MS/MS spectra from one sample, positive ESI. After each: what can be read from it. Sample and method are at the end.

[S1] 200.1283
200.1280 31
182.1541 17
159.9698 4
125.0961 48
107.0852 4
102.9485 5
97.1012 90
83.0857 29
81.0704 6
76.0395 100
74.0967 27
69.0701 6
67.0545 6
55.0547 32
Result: The ion is C10H18NO3+. Likely class: Carboxylic acids and derivatives. Elutes at 209 s.
Annotated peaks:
- m/z 200.1280 C10H18NO3+ (precursor)
- m/z 125.0961 C8H13O+ loss of C2H5NO2
- m/z 107.0852 C8H11+ loss of C2H7NO3
- m/z 97.1012 C7H13+ loss of C3H5NO3
- m/z 83.0857 C6H11+ loss of C4H7NO3
- m/z 81.0704 C6H9+ loss of C4H9NO3
- m/z 76.0395 C2H6NO2+ loss of C8H12O
- m/z 74.0967 C4H12N+ loss of C6H6O3
- m/z 69.0701 C5H9+ loss of C5H9NO3
- m/z 67.0545 C5H7+ loss of C5H11NO3
- m/z 55.0547 C4H7+ loss of C6H11NO3

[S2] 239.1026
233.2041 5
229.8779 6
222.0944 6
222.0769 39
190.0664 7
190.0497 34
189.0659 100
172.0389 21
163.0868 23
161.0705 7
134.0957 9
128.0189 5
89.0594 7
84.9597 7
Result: The ion is C11H15N2O4+. Elutes at 148 s.
Annotated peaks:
- m/z 222.0769 C11H12NO4+ loss of NH3
- m/z 190.0497 C10H8NO3+ loss of CH7NO
- m/z 189.0659 C10H9N2O2+ loss of CH6O2
- m/z 172.0389 C10H6NO2+ loss of CH9NO2
- m/z 163.0868 C9H11N2O+ loss of C2H4O3
- m/z 161.0705 C9H9N2O+ loss of C2H6O3
- m/z 134.0957 C9H12N+ loss of C2H3NO4
- m/z 89.0594 C4H9O2+ loss of C7H6N2O2

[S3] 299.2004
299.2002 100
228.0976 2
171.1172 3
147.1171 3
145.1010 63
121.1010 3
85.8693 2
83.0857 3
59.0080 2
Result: The ion is C20H27O2+. Elutes at 313 s.
Annotated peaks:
- m/z 299.2002 C20H27O2+ (precursor)
- m/z 171.1172 C13H15+ loss of C7H12O2
- m/z 147.1171 C11H15+ loss of C9H12O2
- m/z 145.1010 C11H13+ loss of C9H14O2
- m/z 121.1010 C9H13+ loss of C11H14O2
- m/z 83.0857 C6H11+

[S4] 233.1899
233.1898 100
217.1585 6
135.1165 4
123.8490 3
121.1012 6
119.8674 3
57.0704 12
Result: The ion is C16H25O+. Elutes at 416 s.
Annotated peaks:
- m/z 233.1898 C16H25O+ (precursor)
- m/z 217.1585 C15H21O+ loss of CH4
- m/z 135.1165 C10H15+ loss of C6H10O
- m/z 121.1012 C9H13+ loss of C7H12O
- m/z 57.0704 C4H9+ loss of C12H16O

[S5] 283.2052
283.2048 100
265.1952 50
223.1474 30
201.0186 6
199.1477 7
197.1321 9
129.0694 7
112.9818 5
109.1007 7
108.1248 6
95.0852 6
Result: The ion is C20H27O+. Likely class: Prenol lipids. Elutes at 374 s.
Annotated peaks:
- m/z 283.2048 C20H27O+ (precursor)
- m/z 265.1952 C20H25+ loss of H2O
- m/z 223.1474 C17H19+ loss of C3H8O
- m/z 199.1477 C15H19+ loss of C5H8O
- m/z 197.1321 C15H17+ loss of C5H10O
- m/z 129.0694 C10H9+ loss of C10H18O
- m/z 109.1007 C8H13+ loss of C12H14O
- m/z 95.0852 C7H11+ loss of C13H16O

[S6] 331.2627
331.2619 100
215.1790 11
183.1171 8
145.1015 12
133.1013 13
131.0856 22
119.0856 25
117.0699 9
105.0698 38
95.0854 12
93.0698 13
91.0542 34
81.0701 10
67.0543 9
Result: The ion is C22H35O2+. Elutes at 423 s.
Annotated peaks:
- m/z 331.2619 C22H35O2+ (precursor)
- m/z 215.1790 C16H23+ loss of C6H12O2
- m/z 145.1015 C11H13+ loss of C11H22O2
- m/z 133.1013 C10H13+ loss of C12H22O2
- m/z 131.0856 C10H11+
- m/z 119.0856 C9H11+
- m/z 117.0699 C9H9+
- m/z 105.0698 C8H9+
- m/z 95.0854 C7H11+
- m/z 93.0698 C7H9+
- m/z 91.0542 C7H7+
- m/z 81.0701 C6H9+
- m/z 67.0543 C5H7+

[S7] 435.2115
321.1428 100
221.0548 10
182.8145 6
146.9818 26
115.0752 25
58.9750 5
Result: Ion C18H37NaO8P+, likely [M+Na]+ of C18H37O8P; structure open. Likely class: Organic phosphoric acids and derivatives. Elutes at 372 s.
Annotated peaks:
- m/z 321.1428 C12H27NaO6P+ loss of C6H10O2
- m/z 221.0548 C6H15NaO5P+
- m/z 146.9818 C2H5NaO4P+
- m/z 115.0752 C6H11O2+
Possible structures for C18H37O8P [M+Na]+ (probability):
- 0.11 bis(2-butoxyethyl) 2-(4-oxobutoxy)ethyl phosphate, CCCCOCCOP(=O)(OCCOCCCC)OCCOCCCC=O
- 0.08 CCCCOCCOP(=O)(OCCOCCCC)OCCOC(=O)CCC (in silico)
- 0.03 CCCCOCCOP(=O)(OCCOCCCC)OCCOC(=O)C(C)C (in silico)
- 0.78 none of these

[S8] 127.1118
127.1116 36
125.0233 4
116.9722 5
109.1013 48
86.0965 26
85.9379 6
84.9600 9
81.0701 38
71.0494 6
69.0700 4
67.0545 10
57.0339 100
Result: Level 4: C8H15O+. Elutes at 137 s.
Annotated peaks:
- m/z 127.1116 C8H15O+ (precursor)
- m/z 109.1013 C8H13+ loss of H2O
- m/z 81.0701 C6H9+ loss of C2H6O
- m/z 71.0494 C4H7O+ loss of C4H8
- m/z 69.0700 C5H9+ loss of C3H6O
- m/z 67.0545 C5H7+ loss of C3H8O
- m/z 57.0339 C3H5O+ loss of C5H10

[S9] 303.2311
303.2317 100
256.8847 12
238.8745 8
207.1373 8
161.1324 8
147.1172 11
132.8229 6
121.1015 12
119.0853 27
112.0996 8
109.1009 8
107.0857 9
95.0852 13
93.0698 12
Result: The ion is C20H31O2+. Elutes at 447 s.
Annotated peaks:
- m/z 303.2317 C20H31O2+ (precursor)
- m/z 207.1373 C13H19O2+ loss of C7H12
- m/z 161.1324 C12H17+ loss of C8H14O2
- m/z 147.1172 C11H15+ loss of C9H16O2
- m/z 121.1015 C9H13+ loss of C11H18O2
- m/z 119.0853 C9H11+ loss of C11H20O2
- m/z 109.1009 C8H13+ loss of C12H18O2
- m/z 107.0857 C8H11+ loss of C12H20O2
- m/z 95.0852 C7H11+
- m/z 93.0698 C7H9+

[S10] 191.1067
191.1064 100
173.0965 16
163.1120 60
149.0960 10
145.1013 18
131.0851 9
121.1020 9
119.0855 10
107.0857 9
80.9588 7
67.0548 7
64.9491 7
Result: The ion is C12H15O2+. Elutes at 212 s.
Annotated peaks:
- m/z 191.1064 C12H15O2+ (precursor)
- m/z 173.0965 C12H13O+ loss of H2O
- m/z 163.1120 C11H15O+ loss of CO
- m/z 149.0960 C10H13O+ loss of C2H2O
- m/z 145.1013 C11H13+ loss of CH2O2
- m/z 131.0851 C10H11+ loss of C2H4O2
- m/z 121.1020 C9H13+ loss of C3H2O2
- m/z 119.0855 C9H11+ loss of C3H4O2
- m/z 107.0857 C8H11+ loss of C4H4O2
- m/z 67.0548 C5H7+ loss of C7H8O2

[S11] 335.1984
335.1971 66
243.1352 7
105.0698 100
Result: Ion C19H23N6+, likely [M+H]+ of C19H22N6; structure open. Elutes at 276 s.
Annotated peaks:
- m/z 335.1971 C19H23N6+ (precursor)
- m/z 243.1352 C12H15N6+ loss of C7H8
- m/z 105.0698 C8H9+
Possible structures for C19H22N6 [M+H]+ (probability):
- 0.05 2-N,4-N-bis(2-phenylethyl)-1,3,5-triazine-2,4,6-triamine, Nc1nc(NCCc2ccccc2)nc(NCCc2ccccc2)n1
- 0.05 Cc1ccccc1CNc1nc(N)nc(NCc2ccccc2C)n1 (in silico)
- 0.03 Cc1ccc(CNc2nc(N)nc(NCc3ccc(C)cc3)n2)cc1 (in silico)
- 0.87 none of these

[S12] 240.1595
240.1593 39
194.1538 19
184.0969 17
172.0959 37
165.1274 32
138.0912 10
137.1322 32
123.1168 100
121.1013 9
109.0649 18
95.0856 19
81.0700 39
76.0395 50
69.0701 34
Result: Ion C13H22NO3+, likely [M+H]+ of C13H21NO3; structure open. Elutes at 168 s.
Annotated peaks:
- m/z 240.1593 C13H22NO3+ (precursor)
- m/z 194.1538 C12H20NO+ loss of CH2O2
- m/z 184.0969 C9H14NO3+ loss of C4H8
- m/z 172.0959 C8H14NO3+ loss of C5H8
- m/z 165.1274 C11H17O+ loss of C2H5NO2
- m/z 138.0912 C8H12NO+ loss of C5H10O2
- m/z 137.1322 C10H17+ loss of C3H5NO3
- m/z 123.1168 C9H15+ loss of C4H7NO3
- m/z 121.1013 C9H13+ loss of C4H9NO3
- m/z 109.0649 C7H9O+ loss of C6H13NO2
- m/z 95.0856 C7H11+ loss of C6H11NO3
- m/z 81.0700 C6H9+ loss of C7H13NO3
- m/z 76.0395 C2H6NO2+ loss of C11H16O
- m/z 69.0701 C5H9+ loss of C8H13NO3
Possible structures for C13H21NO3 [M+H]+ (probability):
- 0.10 CC(C)=CCCC(C)=CCC(=O)NCC(=O)O (in silico)
- 0.04 C=C(C)C(CC=C(C)C)CC(=O)NCC(=O)O (in silico)
- 0.86 none of these

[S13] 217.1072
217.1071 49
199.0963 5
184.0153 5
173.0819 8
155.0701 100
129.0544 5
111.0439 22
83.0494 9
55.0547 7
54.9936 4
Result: Ion C10H17O5+, likely [M+H]+ of C10H16O5; structure open. Elutes at 167 s.
Annotated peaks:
- m/z 217.1071 C10H17O5+ (precursor)
- m/z 199.0963 C10H15O4+ loss of H2O
- m/z 155.0701 C8H11O3+ loss of C2H6O2
- m/z 129.0544 C6H9O3+ loss of C4H8O2
- m/z 111.0439 C6H7O2+ loss of C4H10O3
- m/z 83.0494 C5H7O+ loss of C5H10O4
- m/z 55.0547 C4H7+ loss of C6H10O5
Possible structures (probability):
- 0.30 Lactone G (AA-DEG), O=C1CCCCC(=O)OCCOCCO1 as [M+H]+
- 0.17 bis(2-hydroxyethyl) hexanedioate, O=C(CCCCC(=O)OCCO)OCCO as [M+H-H2O]+
- 0.53 none of these

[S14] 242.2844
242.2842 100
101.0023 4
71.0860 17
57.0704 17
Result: The ion is C16H36N+. Likely class: Organonitrogen compounds. Elutes at 321 s.
Annotated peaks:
- m/z 242.2842 C16H36N+ (precursor)
- m/z 71.0860 C5H11+ loss of C11H25N
- m/z 57.0704 C4H9+ loss of C12H27N

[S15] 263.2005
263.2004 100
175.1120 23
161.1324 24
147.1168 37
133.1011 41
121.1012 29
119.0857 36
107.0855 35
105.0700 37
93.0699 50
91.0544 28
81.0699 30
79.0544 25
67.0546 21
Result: The ion is C17H27O2+. Elutes at 347 s.
Annotated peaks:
- m/z 263.2004 C17H27O2+ (precursor)
- m/z 175.1120 C12H15O+ loss of C5H12O
- m/z 161.1324 C12H17+ loss of C5H10O2
- m/z 147.1168 C11H15+ loss of C6H12O2
- m/z 133.1011 C10H13+ loss of C7H14O2
- m/z 121.1012 C9H13+ loss of C8H14O2
- m/z 119.0857 C9H11+ loss of C8H16O2
- m/z 107.0855 C8H11+ loss of C9H16O2
- m/z 105.0700 C8H9+ loss of C9H18O2
- m/z 93.0699 C7H9+ loss of C10H18O2
- m/z 91.0544 C7H7+ loss of C10H20O2
- m/z 81.0699 C6H9+ loss of C11H18O2
- m/z 79.0544 C6H7+ loss of C11H20O2
- m/z 67.0546 C5H7+ loss of C12H20O2

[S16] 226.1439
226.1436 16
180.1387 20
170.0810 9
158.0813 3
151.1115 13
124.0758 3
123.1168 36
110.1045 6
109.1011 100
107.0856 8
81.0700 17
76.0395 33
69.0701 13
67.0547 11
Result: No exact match. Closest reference: *N=CC(=O)O with * = one 8:1 acyl chain ([M+H]+ 198.1125), shifted by +28.0313 (+C2H4). 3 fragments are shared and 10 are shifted. Ion C12H20NO3+, neutral C12H19NO3. The link is tentative. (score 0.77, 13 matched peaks). Elutes at 154 s.
Annotated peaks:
- m/z 226.1436 C12H20NO3+ (precursor)
- m/z 180.1387 C11H18NO+ loss of CH2O2
- m/z 151.1115 C10H15O+ loss of C2H5NO2
- m/z 123.1168 C9H15+ loss of C3H5NO3
- m/z 109.1011 C8H13+ loss of C4H7NO3
- m/z 107.0856 C8H11+ loss of C4H9NO3
- m/z 81.0700 C6H9+ loss of C6H11NO3
- m/z 76.0395 C2H6NO2+ loss of C10H14O
- m/z 67.0547 C5H7+ loss of C7H13NO3

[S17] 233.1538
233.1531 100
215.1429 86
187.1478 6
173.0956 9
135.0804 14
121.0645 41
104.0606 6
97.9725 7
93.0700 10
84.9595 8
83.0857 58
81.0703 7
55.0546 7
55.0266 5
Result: The ion is C15H21O2+. Elutes at 301 s.
Annotated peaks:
- m/z 233.1531 C15H21O2+ (precursor)
- m/z 215.1429 C15H19O+ loss of H2O
- m/z 187.1478 C14H19+ loss of CH2O2
- m/z 173.0956 C12H13O+ loss of C3H8O
- m/z 135.0804 C9H11O+ loss of C6H10O
- m/z 121.0645 C8H9O+ loss of C7H12O
- m/z 93.0700 C7H9+ loss of C8H12O2
- m/z 83.0857 C6H11+ loss of C9H10O2
- m/z 81.0703 C6H9+ loss of C9H12O2
- m/z 55.0546 C4H7+ loss of C11H14O2

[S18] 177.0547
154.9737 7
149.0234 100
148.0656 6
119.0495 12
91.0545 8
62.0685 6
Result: The ion is C10H9O3+. Elutes at 299 s.
Annotated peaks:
- m/z 149.0234 C8H5O3+ loss of C2H4
- m/z 119.0495 C8H7O+ loss of C2H2O2
- m/z 91.0545 C7H7+ loss of C3H2O3

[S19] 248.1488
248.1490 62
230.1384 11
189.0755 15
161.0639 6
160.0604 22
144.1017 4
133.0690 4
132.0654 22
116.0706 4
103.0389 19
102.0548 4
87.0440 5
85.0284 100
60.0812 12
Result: Lipid: CAR 4:0;O (C11H21NO5, [M+H]+). Elutes at 21 s.
Annotated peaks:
- m/z 248.1490 C11H22NO5+ (precursor)
- m/z 230.1384 C11H20NO4+ loss of H2O
- m/z 189.0755 C8H13O5+ loss of C3H9N
- m/z 160.0604 C6H10NO4+ loss of C5H12O
- m/z 144.1017 C7H14NO2+ loss of C4H8O3
- m/z 132.0654 C5H10NO3+ loss of C6H12O2
- m/z 103.0389 C4H7O3+ loss of C7H15NO2
- m/z 87.0440 C4H7O2+ loss of C7H15NO3
- m/z 85.0284 C4H5O2+ loss of C7H17NO3
- m/z 60.0812 C3H10N+ loss of C8H12O5

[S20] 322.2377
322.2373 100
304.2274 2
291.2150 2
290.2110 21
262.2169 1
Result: Ion C19H32NO3+, likely [M+H]+ of C19H31NO3; structure open. Elutes at 270 s.
Annotated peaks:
- m/z 322.2373 C19H32NO3+ (precursor)
- m/z 304.2274 C19H30NO2+ loss of H2O
- m/z 290.2110 C18H28NO2+ loss of CH4O
- m/z 262.2169 C17H28NO+ loss of C2H4O2

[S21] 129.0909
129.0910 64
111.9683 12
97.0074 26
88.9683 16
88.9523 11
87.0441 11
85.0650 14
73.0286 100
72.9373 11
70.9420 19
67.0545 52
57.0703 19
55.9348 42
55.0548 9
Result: The ion is C7H13O2+. Elutes at 106 s.
Annotated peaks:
- m/z 129.0910 C7H13O2+ (precursor)
- m/z 87.0441 C4H7O2+ loss of C3H6
- m/z 85.0650 C5H9O+ loss of C2H4O
- m/z 73.0286 C3H5O2+ loss of C4H8
- m/z 67.0545 C5H7+ loss of C2H6O2
- m/z 57.0703 C4H9+ loss of C3H4O2
- m/z 55.0548 C4H7+ loss of C3H6O2

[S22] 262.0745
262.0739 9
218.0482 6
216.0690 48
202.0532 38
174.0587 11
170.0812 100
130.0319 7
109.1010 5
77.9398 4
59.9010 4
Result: Tentative composition C10H16NO5S+. Elutes at 190 s.
Annotated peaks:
- m/z 262.0739 C10H16NO5S+ (precursor)
- m/z 218.0482 C8H12NO4S+ loss of C2H4O
- m/z 216.0690 C9H14NO3S+ loss of CH2O2
- m/z 202.0532 C8H12NO3S+ loss of C2H4O2
- m/z 174.0587 C7H12NO2S+ loss of C3H4O3
- m/z 170.0812 C8H12NO3+ loss of C2H4O2S
- m/z 130.0319 C5H8NOS+ loss of C5H8O4
- m/z 109.1010 C8H13+ loss of C2H3NO5S

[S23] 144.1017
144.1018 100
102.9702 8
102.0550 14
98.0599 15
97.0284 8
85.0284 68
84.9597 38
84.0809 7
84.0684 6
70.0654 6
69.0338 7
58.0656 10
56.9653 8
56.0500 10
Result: The ion is C7H14NO2+. Elutes at 27 s.
Annotated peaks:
- m/z 144.1018 C7H14NO2+ (precursor)
- m/z 102.0550 C4H8NO2+ loss of C3H6
- m/z 98.0599 C5H8NO+ loss of C2H6O
- m/z 85.0284 C4H5O2+ loss of C3H9N
- m/z 84.0809 C5H10N+ loss of C2H4O2
- m/z 70.0654 C4H8N+ loss of C3H6O2
- m/z 69.0338 C4H5O+ loss of C3H9NO
- m/z 58.0656 C3H8N+ loss of C4H6O2
- m/z 56.0500 C3H6N+ loss of C4H8O2

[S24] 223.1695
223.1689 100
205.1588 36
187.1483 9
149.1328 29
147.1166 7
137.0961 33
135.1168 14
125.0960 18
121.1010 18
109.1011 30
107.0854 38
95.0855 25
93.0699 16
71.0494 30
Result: The ion is C14H23O2+. Elutes at 229 s.
Annotated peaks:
- m/z 223.1689 C14H23O2+ (precursor)
- m/z 205.1588 C14H21O+ loss of H2O
- m/z 187.1483 C14H19+ loss of 2 H2O
- m/z 149.1328 C11H17+ loss of C3H6O2
- m/z 147.1166 C11H15+ loss of C3H8O2
- m/z 137.0961 C9H13O+ loss of C5H10O
- m/z 135.1168 C10H15+ loss of C4H8O2
- m/z 125.0960 C8H13O+ loss of C6H10O
- m/z 121.1010 C9H13+ loss of C5H10O2
- m/z 109.1011 C8H13+ loss of C6H10O2
- m/z 107.0854 C8H11+ loss of C6H12O2
- m/z 95.0855 C7H11+ loss of C7H12O2
- m/z 93.0699 C7H9+ loss of C7H14O2
- m/z 71.0494 C4H7O+ loss of C10H16O

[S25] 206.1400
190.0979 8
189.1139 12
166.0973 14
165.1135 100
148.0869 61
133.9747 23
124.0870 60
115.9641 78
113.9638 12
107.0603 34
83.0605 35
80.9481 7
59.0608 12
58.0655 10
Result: The ion is C10H16N5+. Elutes at 710 s.
Annotated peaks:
- m/z 189.1139 C10H13N4+ loss of NH3
- m/z 165.1135 C8H13N4+ loss of C2H3N
- m/z 148.0869 C8H10N3+ loss of C2H6N2
- m/z 124.0870 C6H10N3+ loss of C4H6N2
- m/z 107.0603 C6H7N2+ loss of C4H9N3
- m/z 83.0605 C4H7N2+ loss of C6H9N3
- m/z 59.0608 C2H7N2+ loss of C8H9N3
- m/z 58.0655 C3H8N+ loss of C7H8N4

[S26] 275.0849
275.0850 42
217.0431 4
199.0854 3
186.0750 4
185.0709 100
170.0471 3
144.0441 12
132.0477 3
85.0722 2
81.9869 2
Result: Ion C14H15N2O2S+; neutral C14H14N2O2S, RDBE 9; structure open. Elutes at 268 s.
Annotated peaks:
- m/z 275.0850 C14H15N2O2S+ (precursor)
- m/z 185.0709 C11H9N2O+ loss of C3H6OS
- m/z 144.0441 C9H6NO+ loss of C5H9NOS

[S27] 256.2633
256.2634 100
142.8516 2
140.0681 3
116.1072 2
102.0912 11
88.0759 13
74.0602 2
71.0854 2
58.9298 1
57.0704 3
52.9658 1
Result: [M+H]+ of C16H33NO: Palmitamide, CCCCCCCCCCCCCCCC(N)=O, or an isomer much like it. Likely class: Fatty Acyls. Elutes at 456 s.
Annotated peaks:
- m/z 256.2634 C16H34NO+ (precursor)
- m/z 116.1072 C6H14NO+ loss of C10H20
- m/z 102.0912 C5H12NO+ loss of C11H22
- m/z 88.0759 C4H10NO+ loss of C12H24
- m/z 74.0602 C3H8NO+ loss of C13H26
- m/z 71.0854 C5H11+ loss of C11H23NO
- m/z 57.0704 C4H9+ loss of C12H25NO
Possible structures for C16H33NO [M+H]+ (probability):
- 0.92 Palmitamide, CCCCCCCCCCCCCCCC(N)=O
- 0.08 none of these

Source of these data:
Organism: Mus musculus
MS platform: Q Exactive
This injection: strain: C57BL/6N; latitude and longitude as deposited: 40.10 N, 107.25 W; material: blood plasma; social defeat: yes; time: day 64; treatment: heat-killed Mycobacterium vaccae immunization; setting: normal light:dark cycle; method: C18 reverse phase, positive mode, Q Exactive
Study: ONR Primary - plasma
